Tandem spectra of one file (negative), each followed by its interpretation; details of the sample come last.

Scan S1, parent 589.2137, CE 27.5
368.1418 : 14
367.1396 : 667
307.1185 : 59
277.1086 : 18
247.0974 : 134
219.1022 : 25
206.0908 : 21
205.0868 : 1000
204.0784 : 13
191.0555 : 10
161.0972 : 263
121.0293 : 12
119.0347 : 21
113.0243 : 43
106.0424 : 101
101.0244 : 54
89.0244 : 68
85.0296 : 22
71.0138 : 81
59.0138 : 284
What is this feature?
Tentative composition C26H37O15-. Confidence 0.89.
Fragment ions: 59.0138: C2H3O2-; 71.0138: C3H3O2-; 89.0244: C3H5O3-; 101.0244: C4H5O3-; 106.0424: C7H6O-•; 113.0243: C5H5O3-; 161.0972: C11H13O-; 205.0868: C12H13O3-; 247.0974: C14H15O4-; 307.1185: C16H19O6-; 367.1396: C18H23O8-

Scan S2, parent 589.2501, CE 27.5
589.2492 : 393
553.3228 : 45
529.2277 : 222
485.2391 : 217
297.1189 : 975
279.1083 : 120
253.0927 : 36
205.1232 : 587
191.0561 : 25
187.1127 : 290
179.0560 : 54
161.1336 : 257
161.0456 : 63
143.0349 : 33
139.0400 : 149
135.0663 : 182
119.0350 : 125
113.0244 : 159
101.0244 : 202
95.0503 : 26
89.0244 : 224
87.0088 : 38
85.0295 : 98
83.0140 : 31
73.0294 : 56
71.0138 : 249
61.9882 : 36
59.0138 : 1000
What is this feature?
Composition C27H41O14-; not identified further. Confidence 0.97.
Fragment ions: 59.0138: C2H3O2-; 71.0138: C3H3O2-; 73.0294: C3H5O2-; 85.0295: C4H5O2-; 89.0244: C3H5O3-; 101.0244: C4H5O3-; 113.0244: C5H5O3-; 119.0350: C4H7O4-; 135.0663: C5H11O4-; 139.0400: C7H7O3-; 161.0456: C6H9O5-; 161.1336: C12H17-; 179.0560: C6H11O6-; 187.1127: C13H15O-; 205.1232: C13H17O2-; 279.1083: C11H19O8-; 297.1189: C11H21O9-; 485.2391: C24H37O10-; 529.2277: C25H37O12- (loss of C2H4O2); 589.2492: C27H41O14- (precursor)

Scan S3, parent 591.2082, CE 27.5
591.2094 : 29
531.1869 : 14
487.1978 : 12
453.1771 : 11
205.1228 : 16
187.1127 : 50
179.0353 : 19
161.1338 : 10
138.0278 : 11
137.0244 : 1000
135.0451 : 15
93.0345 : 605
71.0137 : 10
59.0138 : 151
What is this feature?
Likely formula C29H36O13 ([M-H]-, ion C29H35O13-). Confidence 0.89.
Fragment ions: 59.0138: C2H3O2-; 93.0345: C6H5O-; 137.0244: C7H5O3-; 187.1127: C13H15O-; 591.2094: C29H35O13- (precursor)

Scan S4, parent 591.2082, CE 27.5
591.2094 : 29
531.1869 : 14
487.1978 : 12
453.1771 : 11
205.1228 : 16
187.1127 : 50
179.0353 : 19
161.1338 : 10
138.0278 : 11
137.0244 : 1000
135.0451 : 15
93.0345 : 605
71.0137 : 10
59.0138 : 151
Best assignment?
Likely formula C29H36O13 ([M-H]-, ion C29H35O13-). Confidence 0.89.
Fragment ions: 59.0138: C2H3O2-; 93.0345: C6H5O-; 137.0244: C7H5O3-; 187.1127: C13H15O-; 591.2094: C29H35O13- (precursor)

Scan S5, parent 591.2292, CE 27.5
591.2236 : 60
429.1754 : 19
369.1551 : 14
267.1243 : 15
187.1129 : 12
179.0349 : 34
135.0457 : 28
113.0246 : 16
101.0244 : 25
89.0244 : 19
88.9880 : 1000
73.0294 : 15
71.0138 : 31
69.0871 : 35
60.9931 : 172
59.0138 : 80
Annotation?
The ion is best explained as C26H39O15-.
Fragment ions: 59.0138: C2H3O2-; 60.9931: CHO3-; 88.9880: C2HO4-; 591.2236: C26H39O15- (precursor)

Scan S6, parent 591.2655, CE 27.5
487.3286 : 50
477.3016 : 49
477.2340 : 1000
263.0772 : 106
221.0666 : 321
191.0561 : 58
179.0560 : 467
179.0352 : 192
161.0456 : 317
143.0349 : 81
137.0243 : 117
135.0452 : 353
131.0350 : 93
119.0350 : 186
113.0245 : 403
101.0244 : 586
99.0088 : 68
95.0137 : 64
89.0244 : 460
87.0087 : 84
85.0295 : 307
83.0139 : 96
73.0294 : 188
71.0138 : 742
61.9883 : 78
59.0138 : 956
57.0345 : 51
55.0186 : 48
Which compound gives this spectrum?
Composition C27H43O14-; not identified further. Confidence 1.00.
Fragment ions: 55.0186: C3H3O-; 57.0345: C3H5O-; 59.0138: C2H3O2-; 71.0138: C3H3O2-; 73.0294: C3H5O2-; 83.0139: C4H3O2-; 85.0295: C4H5O2-; 87.0087: C3H3O3-; 89.0244: C3H5O3-; 95.0137: C5H3O2-; 99.0088: C4H3O3-; 101.0244: C4H5O3-; 113.0245: C5H5O3-; 119.0350: C4H7O4-; 131.0350: C5H7O4-; 135.0452: C8H7O2-; 137.0243: C7H5O3-; 143.0349: C6H7O4-; 161.0456: C6H9O5-; 179.0352: C9H7O4-; 179.0560: C6H11O6-; 191.0561: C7H11O6-; 221.0666: C8H13O7-; 263.0772: C10H15O8-; 477.2340: C22H37O11-

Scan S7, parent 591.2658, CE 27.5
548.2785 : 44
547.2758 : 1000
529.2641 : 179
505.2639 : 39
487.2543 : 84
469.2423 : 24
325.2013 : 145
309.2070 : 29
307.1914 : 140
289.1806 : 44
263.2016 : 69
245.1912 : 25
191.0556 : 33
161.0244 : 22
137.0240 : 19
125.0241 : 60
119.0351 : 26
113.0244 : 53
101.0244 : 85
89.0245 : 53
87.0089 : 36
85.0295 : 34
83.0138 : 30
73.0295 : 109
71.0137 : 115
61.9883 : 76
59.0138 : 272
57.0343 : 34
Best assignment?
Composition C27H43O14-; not identified further. Confidence 0.96.
Fragment ions: 59.0138: C2H3O2-; 71.0137: C3H3O2-; 73.0295: C3H5O2-; 89.0245: C3H5O3-; 101.0244: C4H5O3-; 113.0244: C5H5O3-; 125.0241: C6H5O3-; 263.2016: C17H27O2-; 289.1806: C18H25O3-; 307.1914: C18H27O4-; 325.2013: C18H29O5-; 487.2543: C24H39O10-; 529.2641: C26H41O11- (loss of CH2O3); 547.2758: C26H43O12- (loss of CO2)

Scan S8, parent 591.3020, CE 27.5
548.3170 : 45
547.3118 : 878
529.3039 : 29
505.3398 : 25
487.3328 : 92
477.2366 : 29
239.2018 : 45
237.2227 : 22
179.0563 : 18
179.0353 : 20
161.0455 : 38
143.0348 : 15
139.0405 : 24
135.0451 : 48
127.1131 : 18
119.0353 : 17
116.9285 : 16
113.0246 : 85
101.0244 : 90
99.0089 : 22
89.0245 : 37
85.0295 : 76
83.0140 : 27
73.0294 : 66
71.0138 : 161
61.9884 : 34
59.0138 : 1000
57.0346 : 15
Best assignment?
The ion is best explained as C28H47O13-.
Fragment ions: 59.0138: C2H3O2-; 71.0138: C3H3O2-; 73.0294: C3H5O2-; 85.0295: C4H5O2-; 101.0244: C4H5O3-; 113.0246: C5H5O3-; 135.0451: C8H7O2-; 239.2018: C15H27O2-; 547.3118: C27H47O11- (loss of CO2)

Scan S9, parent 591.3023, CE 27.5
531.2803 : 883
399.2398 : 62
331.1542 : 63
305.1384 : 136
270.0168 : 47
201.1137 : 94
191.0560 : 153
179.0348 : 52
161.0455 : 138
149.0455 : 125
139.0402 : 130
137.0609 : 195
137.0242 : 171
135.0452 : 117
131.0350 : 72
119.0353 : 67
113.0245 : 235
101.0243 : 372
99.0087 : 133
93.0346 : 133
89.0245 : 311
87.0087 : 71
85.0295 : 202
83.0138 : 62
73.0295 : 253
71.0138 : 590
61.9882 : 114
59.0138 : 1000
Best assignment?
Composition C28H47O13-; not identified further. Confidence 0.99.
Fragment ions: 59.0138: C2H3O2-; 71.0138: C3H3O2-; 73.0295: C3H5O2-; 83.0138: C4H3O2-; 85.0295: C4H5O2-; 87.0087: C3H3O3-; 89.0245: C3H5O3-; 93.0346: C6H5O-; 99.0087: C4H3O3-; 101.0243: C4H5O3-; 113.0245: C5H5O3-; 119.0353: C4H7O4-; 131.0350: C5H7O4-; 135.0452: C8H7O2-; 137.0242: C7H5O3-; 137.0609: C8H9O2-; 139.0402: C7H7O3-; 149.0455: C5H9O5-; 161.0455: C6H9O5-; 179.0348: C9H7O4-; 191.0560: C7H11O6-; 201.1137: C10H17O4-; 399.2398: C21H35O7-; 531.2803: C26H43O11- (loss of C2H4O2)

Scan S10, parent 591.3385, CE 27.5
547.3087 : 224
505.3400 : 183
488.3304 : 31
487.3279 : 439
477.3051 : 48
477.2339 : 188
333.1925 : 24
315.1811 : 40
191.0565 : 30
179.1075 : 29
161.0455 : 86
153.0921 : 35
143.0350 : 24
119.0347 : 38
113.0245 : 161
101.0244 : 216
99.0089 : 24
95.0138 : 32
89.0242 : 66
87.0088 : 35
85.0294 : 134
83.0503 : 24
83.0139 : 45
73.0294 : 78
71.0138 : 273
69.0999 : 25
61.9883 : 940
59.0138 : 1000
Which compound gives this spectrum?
Composition C29H51O12-; not identified further. Confidence 0.95.
Fragment ions: 59.0138: C2H3O2-; 71.0138: C3H3O2-; 73.0294: C3H5O2-; 83.0139: C4H3O2-; 85.0294: C4H5O2-; 89.0242: C3H5O3-; 101.0244: C4H5O3-; 113.0245: C5H5O3-; 161.0455: C6H9O5-; 315.1811: C16H27O6-; 477.2339: C22H37O11-; 487.3279: C26H47O8-; 505.3400: C26H49O9- (loss of C3H2O3)

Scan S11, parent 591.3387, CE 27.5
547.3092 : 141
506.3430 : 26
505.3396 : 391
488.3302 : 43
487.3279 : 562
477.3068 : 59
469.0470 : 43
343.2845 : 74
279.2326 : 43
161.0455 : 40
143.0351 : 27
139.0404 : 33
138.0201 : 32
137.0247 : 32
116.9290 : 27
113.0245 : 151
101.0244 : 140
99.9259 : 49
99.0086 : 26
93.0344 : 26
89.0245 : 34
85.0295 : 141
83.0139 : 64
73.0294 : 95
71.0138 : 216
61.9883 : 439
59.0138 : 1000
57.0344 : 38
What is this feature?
Composition C29H51O12-; not identified further. Confidence 0.95.
Fragment ions: 59.0138: C2H3O2-; 71.0138: C3H3O2-; 73.0294: C3H5O2-; 83.0139: C4H3O2-; 85.0295: C4H5O2-; 101.0244: C4H5O3-; 113.0245: C5H5O3-; 161.0455: C6H9O5-; 279.2326: C18H31O2-; 343.2845: C20H39O4-; 477.3068: C24H45O9-; 487.3279: C26H47O8-; 505.3396: C26H49O9- (loss of C3H2O3)

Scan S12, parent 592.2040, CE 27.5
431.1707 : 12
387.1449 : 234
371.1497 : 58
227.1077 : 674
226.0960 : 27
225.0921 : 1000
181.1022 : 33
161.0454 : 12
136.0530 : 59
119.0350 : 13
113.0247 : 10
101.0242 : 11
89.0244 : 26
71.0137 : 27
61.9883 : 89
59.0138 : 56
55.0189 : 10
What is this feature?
Formula only (level 4): C28H35NO13, [M-H]-.
Fragment ions: 59.0138: C2H3O2-; 225.0921: C15H13O2-; 227.1077: C15H15O2-; 371.1497: C21H23O6-; 387.1449: C21H23O7-

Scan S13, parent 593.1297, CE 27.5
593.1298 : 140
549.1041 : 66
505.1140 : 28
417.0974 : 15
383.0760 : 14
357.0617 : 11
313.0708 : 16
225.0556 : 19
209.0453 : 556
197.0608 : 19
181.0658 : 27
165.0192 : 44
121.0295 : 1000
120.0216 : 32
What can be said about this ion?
Likely formula C30H26O13 ([M-H]-, ion C30H25O13-). Confidence 0.93.
Fragment ions: 121.0295: C7H5O2-; 165.0192: C8H5O4-; 209.0453: C10H9O5-; 549.1041: C28H21O12- (loss of C2H4O); 593.1298: C30H25O13- (precursor)
Chance of each structure for C30H26O13 [M-H]-: O=C(O)c1ccc(C(=O)OCCOC(=O)c2ccc(C(=O)OCCOC(=O)c3ccc(C(=O)OCCO)cc3)cc2)cc1, p=29%; not listed, p=71%

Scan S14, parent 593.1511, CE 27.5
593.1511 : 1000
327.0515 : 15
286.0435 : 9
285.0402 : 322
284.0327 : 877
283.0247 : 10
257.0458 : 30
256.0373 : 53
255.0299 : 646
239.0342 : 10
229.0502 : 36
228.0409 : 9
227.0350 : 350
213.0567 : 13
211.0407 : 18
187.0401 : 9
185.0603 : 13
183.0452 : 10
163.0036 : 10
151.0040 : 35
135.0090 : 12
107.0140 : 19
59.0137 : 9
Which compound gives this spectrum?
Level 2: kaempferol-3-O-rutinoside | C27H30O15 | [M-H]- | CC1OC(OCC2OC(Oc3c(-c4ccc(O)cc4)oc4cc(O)cc(O)c4c3=O)C(O)C(O)C2O)C(O)C(O)C1O Ambiguous: Kaempferol-3-O-glucosyl(1-2)rhamnoside (CC1OC(Oc2c(-c3ccc(O)cc3)oc3cc(O)cc(O)c3c2=O)C(OC2OC(CO)C(O)C(O)C2O)C(O)C1O) fits too.
Fragment ions: 185.0603: C12H9O2-; 187.0401: C11H7O3-; 211.0407: C13H7O3-; 213.0567: C13H9O3-; 227.0350: C13H7O4-; 229.0502: C13H9O4-; 257.0458: C14H9O5-; 284.0327: C15H8O6-•; 285.0402: C15H9O6-; 593.1511: C27H29O15- (precursor)

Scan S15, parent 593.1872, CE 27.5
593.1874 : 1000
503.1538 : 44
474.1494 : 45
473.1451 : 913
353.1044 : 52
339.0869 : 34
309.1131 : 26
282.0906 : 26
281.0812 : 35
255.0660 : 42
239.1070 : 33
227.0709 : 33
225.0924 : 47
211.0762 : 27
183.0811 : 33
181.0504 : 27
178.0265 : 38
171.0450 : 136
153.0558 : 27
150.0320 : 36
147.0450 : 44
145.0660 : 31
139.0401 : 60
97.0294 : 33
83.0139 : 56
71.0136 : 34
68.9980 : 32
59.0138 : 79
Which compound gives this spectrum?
Likely formula C28H34O14 ([M-H]-, ion C28H33O14-). Confidence 0.97.
Fragment ions: 59.0138: C2H3O2-; 83.0139: C4H3O2-; 139.0401: C7H7O3-; 147.0450: C9H7O2-; 171.0450: C11H7O2-; 225.0924: C15H13O2-; 255.0660: C15H11O4-; 353.1044: C20H17O6-; 473.1451: C24H25O10-; 593.1874: C28H33O14- (precursor)

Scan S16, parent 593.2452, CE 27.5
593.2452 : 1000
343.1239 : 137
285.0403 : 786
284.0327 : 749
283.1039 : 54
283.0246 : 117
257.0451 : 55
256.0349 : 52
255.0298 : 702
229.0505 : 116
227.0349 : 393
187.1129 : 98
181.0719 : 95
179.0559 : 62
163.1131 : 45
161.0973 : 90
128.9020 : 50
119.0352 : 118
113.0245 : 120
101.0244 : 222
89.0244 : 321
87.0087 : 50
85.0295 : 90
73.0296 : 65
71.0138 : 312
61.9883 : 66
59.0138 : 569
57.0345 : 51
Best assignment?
Tentative composition C26H41O15-. Confidence 0.63.
Fragment ions: 57.0345: C3H5O-; 59.0138: C2H3O2-; 71.0138: C3H3O2-; 73.0296: C3H5O2-; 85.0295: C4H5O2-; 87.0087: C3H3O3-; 89.0244: C3H5O3-; 101.0244: C4H5O3-; 113.0245: C5H5O3-; 119.0352: C4H7O4-; 161.0973: C11H13O-; 163.1131: C11H15O-; 179.0559: C6H11O6-; 181.0719: C6H13O6-; 187.1129: C13H15O-; 227.0349: C13H7O4-; 229.0505: C13H9O4-; 257.0451: C14H9O5-; 283.1039: C10H19O9-; 284.0327: C15H8O6-•; 285.0403: C15H9O6-; 343.1239: C12H23O11-; 593.2452: C26H41O15- (precursor)

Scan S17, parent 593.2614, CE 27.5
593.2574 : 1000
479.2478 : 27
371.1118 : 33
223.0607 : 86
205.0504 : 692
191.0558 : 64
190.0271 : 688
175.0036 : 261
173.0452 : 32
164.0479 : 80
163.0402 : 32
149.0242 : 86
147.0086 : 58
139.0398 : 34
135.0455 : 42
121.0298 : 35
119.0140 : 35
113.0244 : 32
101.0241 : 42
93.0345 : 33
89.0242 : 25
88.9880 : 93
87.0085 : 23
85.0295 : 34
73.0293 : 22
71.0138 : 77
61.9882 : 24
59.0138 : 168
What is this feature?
Likely formula C30H42O12 ([M-H]-, ion C30H41O12-). Confidence 0.98.
Fragment ions: 59.0138: C2H3O2-; 71.0138: C3H3O2-; 85.0295: C4H5O2-; 88.9880: C2HO4-; 93.0345: C6H5O-; 101.0241: C4H5O3-; 113.0244: C5H5O3-; 121.0298: C7H5O2-; 135.0455: C8H7O2-; 139.0398: C7H7O3-; 149.0242: C8H5O3-; 163.0402: C9H7O3-; 164.0479: C9H8O3-•; 173.0452: C7H9O5-; 190.0271: C10H6O4-•; 191.0558: C7H11O6-; 205.0504: C11H9O4-; 223.0607: C11H11O5-; 593.2574: C30H41O12- (precursor)

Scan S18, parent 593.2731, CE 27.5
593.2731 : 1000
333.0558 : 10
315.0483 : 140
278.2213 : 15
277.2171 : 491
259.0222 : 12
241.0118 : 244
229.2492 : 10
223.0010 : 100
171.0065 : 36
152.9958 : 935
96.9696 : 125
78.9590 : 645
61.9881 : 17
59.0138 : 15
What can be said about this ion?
Fragments are those of a lysophosphatidylinositol. Mass fits LPI 18:3, C27H47O12P, as [M-H]-. Double-bond position and branching are not determined.
Fragment ions: 78.9590: O3P-; 96.9696: H2O4P-; 152.9958: C3H6O5P-; 223.0010: C6H8O7P-; 241.0118: C6H10O8P-; 277.2171: C18H29O2-; 315.0483: C9H16O10P-; 593.2731: C27H46O12P- (precursor)

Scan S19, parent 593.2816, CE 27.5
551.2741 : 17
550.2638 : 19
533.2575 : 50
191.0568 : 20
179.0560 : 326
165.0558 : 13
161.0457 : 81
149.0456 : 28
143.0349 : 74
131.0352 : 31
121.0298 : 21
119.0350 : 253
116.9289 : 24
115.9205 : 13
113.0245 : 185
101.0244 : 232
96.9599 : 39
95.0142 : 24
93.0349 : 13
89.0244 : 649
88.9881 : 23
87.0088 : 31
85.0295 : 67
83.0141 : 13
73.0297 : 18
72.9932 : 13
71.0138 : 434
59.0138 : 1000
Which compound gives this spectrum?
Composition C27H45O14-; not identified further. Confidence 0.95.
Fragment ions: 59.0138: C2H3O2-; 71.0138: C3H3O2-; 85.0295: C4H5O2-; 89.0244: C3H5O3-; 101.0244: C4H5O3-; 113.0245: C5H5O3-; 119.0350: C4H7O4-; 143.0349: C6H7O4-; 161.0457: C6H9O5-; 179.0560: C6H11O6-

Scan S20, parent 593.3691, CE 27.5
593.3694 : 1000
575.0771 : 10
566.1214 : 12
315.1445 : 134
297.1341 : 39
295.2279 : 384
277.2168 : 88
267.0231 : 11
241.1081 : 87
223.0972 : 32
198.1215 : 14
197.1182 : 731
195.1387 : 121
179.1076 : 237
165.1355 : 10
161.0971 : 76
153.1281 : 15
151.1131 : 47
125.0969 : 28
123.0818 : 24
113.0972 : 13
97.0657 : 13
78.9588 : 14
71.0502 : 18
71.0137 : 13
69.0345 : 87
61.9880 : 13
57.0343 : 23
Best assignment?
Composition C33H53O9-; not identified further. Confidence 0.97.
Fragment ions: 69.0345: C4H5O-; 151.1131: C10H15O-; 161.0971: C11H13O-; 179.1076: C11H15O2-; 195.1387: C12H19O2-; 197.1182: C11H17O3-; 223.0972: C12H15O4-; 241.1081: C12H17O5-; 277.2168: C18H29O2-; 295.2279: C18H31O3-; 297.1341: C15H21O6-; 315.1445: C15H23O7-; 593.3694: C33H53O9- (precursor)

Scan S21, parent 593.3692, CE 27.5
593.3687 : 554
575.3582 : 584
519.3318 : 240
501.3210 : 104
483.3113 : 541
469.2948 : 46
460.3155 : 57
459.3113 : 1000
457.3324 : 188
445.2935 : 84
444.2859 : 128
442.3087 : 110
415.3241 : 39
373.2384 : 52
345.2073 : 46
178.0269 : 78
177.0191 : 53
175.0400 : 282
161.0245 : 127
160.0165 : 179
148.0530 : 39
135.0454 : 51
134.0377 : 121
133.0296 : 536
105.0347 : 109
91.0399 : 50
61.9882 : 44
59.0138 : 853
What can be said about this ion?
Composition C33H53O9-; not identified further. Confidence 0.99.
Fragment ions: 59.0138: C2H3O2-; 91.0399: C3H7O3-; 105.0347: C7H5O-; 133.0296: C8H5O2-; 134.0377: C8H6O2-•; 135.0454: C8H7O2-; 161.0245: C9H5O3-; 175.0400: C10H7O3-; 177.0191: C9H5O4-; 345.2073: C21H29O4-; 373.2384: C23H33O4-; 442.3087: C28H42O4-•; 457.3324: C29H45O4-; 459.3113: C28H43O5-; 483.3113: C30H43O5-; 501.3210: C30H45O6- (loss of C3H8O3); 519.3318: C30H47O7- (loss of C3H6O2); 575.3582: C33H51O8- (loss of H2O); 593.3687: C33H53O9- (precursor)

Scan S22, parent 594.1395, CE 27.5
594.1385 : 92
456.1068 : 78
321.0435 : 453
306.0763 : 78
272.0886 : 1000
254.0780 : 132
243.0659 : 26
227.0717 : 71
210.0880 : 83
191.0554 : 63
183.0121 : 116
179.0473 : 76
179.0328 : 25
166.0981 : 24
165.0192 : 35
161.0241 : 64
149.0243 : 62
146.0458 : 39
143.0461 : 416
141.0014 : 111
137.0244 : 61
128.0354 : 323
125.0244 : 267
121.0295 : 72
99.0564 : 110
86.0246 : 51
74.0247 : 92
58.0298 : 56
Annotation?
Composition C25H28N3O12S-; not identified further. Confidence 0.99.
Fragment ions: 58.0298: C2H4NO-; 74.0247: C2H4NO2-; 86.0246: C3H4NO2-; 99.0564: C4H7N2O-; 121.0295: C7H5O2-; 125.0244: C6H5O3-; 128.0354: C5H6NO3-; 137.0244: C7H5O3-; 141.0014: C6H5O2S-; 143.0461: C5H7N2O3-; 149.0243: C8H5O3-; 161.0241: C9H5O3-; 183.0121: C8H7O3S-; 191.0554: C7H11O6-; 210.0880: C9H12N3O3-; 254.0780: C10H12N3O5-; 272.0886: C10H14N3O6-; 321.0435: C15H13O6S-; 594.1385: C25H28N3O12S- (precursor)

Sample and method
Study organism: Stemona japonica
Instrument: Q Exactive
Title: Reference metabolome of Stemona japonica, several tissues, redundant spectra removed
